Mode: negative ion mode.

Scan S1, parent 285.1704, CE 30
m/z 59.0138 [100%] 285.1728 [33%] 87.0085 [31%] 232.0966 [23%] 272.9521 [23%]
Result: Ion formula C15H25O5-; adduct and structure open. Estimated probability 0.91. It comes off at 6.6 min.
Peaks:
  59.0138 = C2H3O2-
  87.0085 = C3H3O3-
  285.1728 = C15H25O5- (precursor)

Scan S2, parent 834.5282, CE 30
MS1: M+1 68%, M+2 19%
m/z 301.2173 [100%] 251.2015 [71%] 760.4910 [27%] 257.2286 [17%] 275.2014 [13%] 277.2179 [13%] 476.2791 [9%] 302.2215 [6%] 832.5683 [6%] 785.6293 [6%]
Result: [M+CH3COO]- of PC 16:2_20:5, C44H74NO8P (rule-based lipid annotation). It comes off at 6.7 min.
Peaks:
  251.2015 = C16H27O2-
  275.2014 = C18H27O2-
  277.2179 = C18H29O2-
  301.2173 = C20H29O2-
  476.2791 = C23H43NO7P-
  760.4910 = C43H71NO8P- (loss of C3H6O2)

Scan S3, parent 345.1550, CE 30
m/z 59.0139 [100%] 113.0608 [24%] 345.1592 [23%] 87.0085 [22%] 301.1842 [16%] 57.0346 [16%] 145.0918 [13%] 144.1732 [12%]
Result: Ion formula C16H25O8-; adduct and structure open. Estimated probability 0.97. It comes off at 6.6 min.
Peaks:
  57.0346 = C3H5O-
  59.0139 = C2H3O2-
  87.0085 = C3H3O3-
  113.0608 = C6H9O2-
  345.1592 = C16H25O8- (precursor)

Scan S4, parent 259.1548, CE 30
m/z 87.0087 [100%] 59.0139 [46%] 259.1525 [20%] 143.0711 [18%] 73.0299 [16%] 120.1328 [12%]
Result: Ion formula C13H23O5-; adduct and structure open. Estimated probability 1.00. It comes off at 6.6 min.
Peaks:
  59.0139 = C2H3O2-
  73.0299 = C3H5O2-
  87.0087 = C3H3O3-
  143.0711 = C7H11O3-
  259.1525 = C13H23O5- (precursor)

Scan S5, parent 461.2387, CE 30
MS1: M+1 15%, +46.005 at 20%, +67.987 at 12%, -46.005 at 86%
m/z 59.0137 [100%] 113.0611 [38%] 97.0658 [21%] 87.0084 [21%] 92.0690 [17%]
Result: Best ion formula, uncertain: C22H37O10-. Estimated probability 0.68. It comes off at 6.7 min.
Peaks:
  59.0137 = C2H3O2-
  87.0084 = C3H3O3-
  97.0658 = C6H9O-
  113.0611 = C6H9O2-

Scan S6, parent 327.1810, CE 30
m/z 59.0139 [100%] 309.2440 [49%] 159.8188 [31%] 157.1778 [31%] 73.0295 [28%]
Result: Ion formula C17H27O6-; adduct and structure open. Estimated probability 0.90. It comes off at 6.7 min.
Peaks:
  59.0139 = C2H3O2-
  73.0295 = C3H5O2-

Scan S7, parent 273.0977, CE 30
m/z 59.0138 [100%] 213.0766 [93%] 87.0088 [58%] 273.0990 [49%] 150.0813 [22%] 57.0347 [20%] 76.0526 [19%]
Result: Ion formula C12H17O7-; adduct and structure open. Estimated probability 0.99. It comes off at 6.6 min.
Peaks:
  57.0347 = C3H5O-
  59.0138 = C2H3O2-
  87.0088 = C3H3O3-
  213.0766 = C10H13O5- (loss of C2H4O2)
  273.0990 = C12H17O7- (precursor)

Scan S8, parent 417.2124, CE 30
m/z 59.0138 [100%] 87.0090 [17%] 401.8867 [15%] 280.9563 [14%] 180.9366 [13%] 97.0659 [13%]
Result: Ion formula C20H33O9-; adduct and structure open. Estimated probability 0.97. It comes off at 6.6 min.
Peaks:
  59.0138 = C2H3O2-
  87.0090 = C3H3O3-
  97.0659 = C6H9O-

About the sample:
Acquired on: Thermo Orbitrap ID-X Tribrid
Study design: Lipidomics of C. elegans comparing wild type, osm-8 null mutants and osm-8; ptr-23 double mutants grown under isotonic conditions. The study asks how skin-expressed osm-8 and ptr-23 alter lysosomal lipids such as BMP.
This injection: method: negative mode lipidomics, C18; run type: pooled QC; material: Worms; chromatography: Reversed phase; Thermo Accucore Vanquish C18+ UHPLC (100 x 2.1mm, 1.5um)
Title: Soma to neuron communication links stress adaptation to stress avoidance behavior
